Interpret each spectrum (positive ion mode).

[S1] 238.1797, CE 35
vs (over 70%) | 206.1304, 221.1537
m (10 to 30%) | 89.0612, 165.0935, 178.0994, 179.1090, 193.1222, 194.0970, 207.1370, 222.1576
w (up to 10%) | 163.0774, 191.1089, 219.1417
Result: Peaks explained: 221.1537 C14H21O2+, 193.1222 C12H17O2+. Composition C14H24NO2+; not identified further. Confidence 0.95.

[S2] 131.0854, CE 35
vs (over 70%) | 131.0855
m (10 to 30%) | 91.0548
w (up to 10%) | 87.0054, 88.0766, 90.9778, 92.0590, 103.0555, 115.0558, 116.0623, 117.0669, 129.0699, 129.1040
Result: Composition C10H11+; not identified further. Confidence 1.00.

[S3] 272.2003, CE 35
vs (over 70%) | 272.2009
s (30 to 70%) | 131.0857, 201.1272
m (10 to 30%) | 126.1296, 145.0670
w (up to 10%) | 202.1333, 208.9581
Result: Main product ions: 201.1272 C14H17O+, 131.0857 C10H11+. Composition C18H26NO+; not identified further. Confidence 0.94.

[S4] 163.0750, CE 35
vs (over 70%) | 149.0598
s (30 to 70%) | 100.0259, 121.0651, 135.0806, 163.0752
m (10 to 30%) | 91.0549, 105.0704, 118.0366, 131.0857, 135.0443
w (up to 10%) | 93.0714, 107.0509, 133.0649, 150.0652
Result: Fragment formulas: 149.0598 C9H9O2+, 121.0651 C8H9O+. Composition C10H11O2+; not identified further. Confidence 0.99.

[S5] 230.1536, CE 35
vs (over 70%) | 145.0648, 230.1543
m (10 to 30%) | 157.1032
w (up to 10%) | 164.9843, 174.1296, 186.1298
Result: Composition C15H20NO+; not identified further. Confidence 0.91.

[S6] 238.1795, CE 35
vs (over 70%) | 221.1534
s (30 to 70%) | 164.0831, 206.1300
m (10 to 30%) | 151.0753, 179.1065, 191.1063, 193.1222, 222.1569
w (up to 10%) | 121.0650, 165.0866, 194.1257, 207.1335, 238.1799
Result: Fragments: 221.1534 C14H21O2+, 193.1222 C12H17O2+. Composition C14H24NO2+; not identified further. Class: Benzene and substituted derivatives. Confidence 0.95.

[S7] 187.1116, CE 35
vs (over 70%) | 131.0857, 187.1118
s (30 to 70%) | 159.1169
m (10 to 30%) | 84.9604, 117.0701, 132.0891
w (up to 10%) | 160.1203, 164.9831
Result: Assigned ions: 159.1169 C12H15+, 131.0857 C10H11+, 117.0701 C9H9+. Composition C13H15O+; not identified further. Confidence 0.99.
Ranked candidates for C13H14O [M+H]+: 1,2,3,6,7,8-hexahydro-as-indacene-4-carbaldehyde, O=Cc1cc2c(c3c1CCC3)CCC2 (0.15); 1,2,3,5,6,7-hexahydro-s-indacene-4-carbaldehyde, O=Cc1c2c(cc3c1CCC3)CCC2 (0.11); something else (0.74)

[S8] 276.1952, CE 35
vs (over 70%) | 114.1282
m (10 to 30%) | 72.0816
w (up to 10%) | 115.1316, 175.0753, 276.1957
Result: Fragments: 175.0753 C11H11O2+, 114.1282 C7H16N+, 72.0816 C4H10N+. Composition C17H26NO2+; not identified further. Confidence 0.95.
Ranked candidates for C17H25NO2 [M+H]+: 5-MeO-DiBF, COc1ccc2occ(CCN(C(C)C)C(C)C)c2c1 (0.20); something else (0.80)

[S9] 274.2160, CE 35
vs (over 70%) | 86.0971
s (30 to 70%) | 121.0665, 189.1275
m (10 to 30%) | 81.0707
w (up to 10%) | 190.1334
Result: Fragment formulas: 189.1275 C13H17O+, 86.0971 C5H12N+, 81.0707 C6H9+. C18H28NO+; most likely C18H27NO as [M+H]+. No structure assigned. Confidence 0.94.
Ranked candidates for C18H27NO [M+H]+: 3-MeO-PCP, COc1cccc(C2(N3CCCCC3)CCCCC2)c1 (0.49); 4-MeO-PCP, COc1ccc(C2(N3CCCCC3)CCCCC2)cc1 (0.17); something else (0.34)

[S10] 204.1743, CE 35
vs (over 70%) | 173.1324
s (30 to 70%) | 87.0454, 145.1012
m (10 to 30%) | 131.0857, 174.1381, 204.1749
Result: Fragments: 173.1324 C13H17+, 145.1012 C11H13+. Composition C14H22N+; not identified further. Confidence 0.97.

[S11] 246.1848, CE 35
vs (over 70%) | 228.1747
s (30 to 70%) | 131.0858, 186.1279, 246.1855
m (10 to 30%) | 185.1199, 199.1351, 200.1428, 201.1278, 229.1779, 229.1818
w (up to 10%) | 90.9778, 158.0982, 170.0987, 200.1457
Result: Fragment formulas: 228.1747 C16H22N+, 186.1279 C13H16N+, 131.0858 C10H11+. Composition C16H24NO+; not identified further. Confidence 1.00.

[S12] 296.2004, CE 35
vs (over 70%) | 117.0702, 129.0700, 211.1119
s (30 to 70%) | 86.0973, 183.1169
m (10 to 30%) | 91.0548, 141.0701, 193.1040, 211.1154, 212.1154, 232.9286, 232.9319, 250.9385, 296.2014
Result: Main product ions: 211.1119 C15H15O+, 129.0700 C10H9+, 117.0702 C9H9+. Composition C20H26NO+; not identified further. Confidence 0.97.

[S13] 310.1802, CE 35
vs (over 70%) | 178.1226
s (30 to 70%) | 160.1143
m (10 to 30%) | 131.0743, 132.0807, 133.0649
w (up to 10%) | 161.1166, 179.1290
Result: Composition C20H24NO2+; not identified further. Confidence 0.97.

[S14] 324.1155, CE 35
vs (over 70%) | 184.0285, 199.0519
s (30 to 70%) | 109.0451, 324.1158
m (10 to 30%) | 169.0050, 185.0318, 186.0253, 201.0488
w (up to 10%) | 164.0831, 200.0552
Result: Fragments: 199.0519 C10H12ClO2+, 109.0451 C7H6F+. Composition C17H20ClFNO2+; not identified further. Class: Benzene and substituted derivatives. Confidence 0.95.

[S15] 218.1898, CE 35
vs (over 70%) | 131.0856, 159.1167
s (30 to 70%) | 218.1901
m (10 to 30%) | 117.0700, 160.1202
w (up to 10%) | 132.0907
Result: Assigned ions: 159.1167 C12H15+, 131.0856 C10H11+. Composition C15H24N+; not identified further. Confidence 0.99.

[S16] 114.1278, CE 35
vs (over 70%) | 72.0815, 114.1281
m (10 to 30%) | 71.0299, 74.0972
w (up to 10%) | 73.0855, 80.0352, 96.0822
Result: Assigned ions: 74.0972 C4H12N+, 72.0815 C4H10N+. Composition C7H16N+; not identified further. Possibly formed in the source. Confidence 1.00.

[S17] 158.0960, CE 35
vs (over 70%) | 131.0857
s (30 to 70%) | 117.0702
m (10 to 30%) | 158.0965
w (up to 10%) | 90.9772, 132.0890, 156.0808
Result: Main product ions: 131.0857 C10H11+, 117.0702 C9H9+. Composition C11H12N+; not identified further. Confidence 0.95.

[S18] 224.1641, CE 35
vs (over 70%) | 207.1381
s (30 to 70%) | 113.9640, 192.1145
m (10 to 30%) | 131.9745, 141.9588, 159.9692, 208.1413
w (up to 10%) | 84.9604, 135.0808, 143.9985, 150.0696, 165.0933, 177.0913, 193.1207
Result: Fragments: 207.1381 C13H19O2+, 135.0808 C9H11O+. Composition C13H22NO2+; not identified further. Class: Benzene and substituted derivatives. Confidence 0.95.

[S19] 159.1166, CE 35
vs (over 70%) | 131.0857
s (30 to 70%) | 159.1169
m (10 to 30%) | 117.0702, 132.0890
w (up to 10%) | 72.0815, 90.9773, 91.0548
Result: Peaks explained: 131.0857 C10H11+, 117.0702 C9H9+, 91.0548 C7H7+. Composition C12H15+; not identified further. Confidence 1.00.

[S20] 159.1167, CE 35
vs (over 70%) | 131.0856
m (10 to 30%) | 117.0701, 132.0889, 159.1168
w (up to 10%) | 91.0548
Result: Fragments: 131.0856 C10H11+, 117.0701 C9H9+. Composition C12H15+; not identified further. Confidence 1.00.

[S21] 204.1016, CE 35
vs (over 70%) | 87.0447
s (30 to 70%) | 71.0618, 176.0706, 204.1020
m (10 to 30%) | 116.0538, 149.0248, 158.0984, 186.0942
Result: Assigned ions: 176.0706 C10H10NO2+, 87.0447 C4H7O2+. Composition C12H14NO2+; not identified further. Confidence 0.96.
Ranked candidates for C12H13NO2 [M+H]+: Indole-3-butyric acid, O=C(O)CCCc1c[nH]c2ccccc12 (0.12); something else (0.88)

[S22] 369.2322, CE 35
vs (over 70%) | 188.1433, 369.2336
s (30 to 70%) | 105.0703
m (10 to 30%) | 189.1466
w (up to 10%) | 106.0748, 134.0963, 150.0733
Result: Main product ions: 188.1433 C13H18N+, 134.0963 C9H12N+, 105.0703 C8H9+. Level 4: C26H29N2+.

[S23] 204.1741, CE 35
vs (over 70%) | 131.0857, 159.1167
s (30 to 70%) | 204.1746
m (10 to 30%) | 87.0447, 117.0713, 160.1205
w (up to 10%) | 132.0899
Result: Main product ions: 159.1167 C12H15+, 131.0857 C10H11+. Composition C14H22N+; not identified further. Confidence 1.00.

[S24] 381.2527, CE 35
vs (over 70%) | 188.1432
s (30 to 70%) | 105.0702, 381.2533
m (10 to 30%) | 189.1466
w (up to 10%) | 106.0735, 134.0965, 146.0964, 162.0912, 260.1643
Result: Assigned ions: 188.1432 C13H18N+, 105.0702 C8H9+. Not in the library, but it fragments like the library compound (CCCC(=O)N(c1ccc(O)cc1)C1CCN(CCc2ccccc2)CC1) offset by +14.0157 = +CH2. (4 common, 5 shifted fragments) So [M+H]+ of C24H32N2O2. Probably one more CH2 (methylated form or homolog); the site is not known. Treat the relationship as a lead only. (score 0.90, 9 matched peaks).

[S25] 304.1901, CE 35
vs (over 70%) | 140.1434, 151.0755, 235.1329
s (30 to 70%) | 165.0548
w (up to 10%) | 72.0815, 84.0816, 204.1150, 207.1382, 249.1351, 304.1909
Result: Assigned ions: 235.1329 C14H19O3+, 151.0755 C9H11O2+, 140.1434 C9H18N+. Best ion formula, uncertain: C18H26NO3+. Confidence 0.56.

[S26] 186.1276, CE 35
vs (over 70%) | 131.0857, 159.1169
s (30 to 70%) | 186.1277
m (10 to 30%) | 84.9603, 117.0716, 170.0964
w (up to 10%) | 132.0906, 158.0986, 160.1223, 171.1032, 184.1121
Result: Main product ions: 170.0964 C12H12N+, 159.1169 C12H15+, 131.0857 C10H11+. C13H16N+; most likely C13H15N as [M+H]+. No structure assigned. Confidence 0.98.
Ranked candidates for C13H15N [M+H]+: 2-(2,3-dihydro-1H-inden-5-yl)-2-methylpropanenitrile, CC(C)(C#N)c1ccc2c(c1)CCC2 (0.22); Cc1c(C)c(C)c2c(c1C)CC2C#N (0.05); 2-(5,6,7,8-tetrahydronaphthalen-2-yl)propanenitrile, CC(C#N)c1ccc2c(c1)CCCC2 (0.03); something else (0.70)

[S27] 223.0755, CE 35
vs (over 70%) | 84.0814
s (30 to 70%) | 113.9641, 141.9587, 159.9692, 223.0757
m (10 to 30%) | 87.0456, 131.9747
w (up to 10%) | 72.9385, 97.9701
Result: Unassigned.

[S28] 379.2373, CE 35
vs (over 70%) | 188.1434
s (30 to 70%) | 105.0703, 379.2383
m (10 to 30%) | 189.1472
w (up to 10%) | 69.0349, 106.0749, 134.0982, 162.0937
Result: Assigned ions: 188.1434 C13H18N+, 105.0703 C8H9+. C24H31N2O2+; most likely C24H30N2O2 as [M+H]+. No structure assigned. Confidence 0.92.
Ranked candidates for C24H30N2O2 [M+H]+: O=C(C1CCCO1)N(c1ccccc1)C1CCN(CCc2ccccc2)CC1 (0.22); something else (0.78)

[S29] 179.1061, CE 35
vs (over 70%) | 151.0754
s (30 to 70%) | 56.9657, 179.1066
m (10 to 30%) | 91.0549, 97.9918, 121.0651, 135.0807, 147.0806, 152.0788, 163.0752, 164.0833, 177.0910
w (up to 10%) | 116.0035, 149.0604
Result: Assigned ions: 151.0754 C9H11O2+, 121.0651 C8H9O+. C11H15O2+; most likely C11H14O2 as [M+H]+. No structure assigned. Confidence 0.93.

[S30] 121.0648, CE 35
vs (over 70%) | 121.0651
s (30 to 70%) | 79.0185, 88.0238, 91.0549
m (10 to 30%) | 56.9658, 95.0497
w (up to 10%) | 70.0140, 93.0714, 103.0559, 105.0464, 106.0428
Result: Fragment formulas: 95.0497 C6H7O+, 91.0549 C7H7+, 79.0185 C5H3O+. Composition C8H9O+; not identified further. Confidence 1.00.

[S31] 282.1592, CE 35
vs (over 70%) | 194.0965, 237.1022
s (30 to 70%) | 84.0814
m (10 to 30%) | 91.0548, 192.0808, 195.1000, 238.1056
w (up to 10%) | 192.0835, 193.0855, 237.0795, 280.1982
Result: Main product ions: 237.1022 C15H13N2O+, 194.0965 C14H12N+, 84.0814 C5H10N+. C17H20N3O+; most likely C17H19N3O as [M+H]+. No structure assigned. Confidence 0.95.
Ranked candidates for C17H19N3O [M+H]+: CN(C)C1Cc2ccccc2N(C(N)=O)c2ccccc21 (in silico) (0.14); something else (0.86)

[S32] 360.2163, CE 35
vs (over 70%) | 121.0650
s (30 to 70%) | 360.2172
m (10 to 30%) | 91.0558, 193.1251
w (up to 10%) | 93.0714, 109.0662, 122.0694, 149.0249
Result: Composition C21H30NO4+; not identified further. Confidence 0.98.

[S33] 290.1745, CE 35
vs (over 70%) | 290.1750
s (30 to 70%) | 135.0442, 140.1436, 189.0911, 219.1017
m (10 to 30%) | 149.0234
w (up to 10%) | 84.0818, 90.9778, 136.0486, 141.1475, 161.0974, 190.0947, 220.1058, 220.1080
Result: Fragment formulas: 140.1436 C9H18N+, 135.0442 C8H7O2+. Composition C17H24NO3+; not identified further. Confidence 1.00.
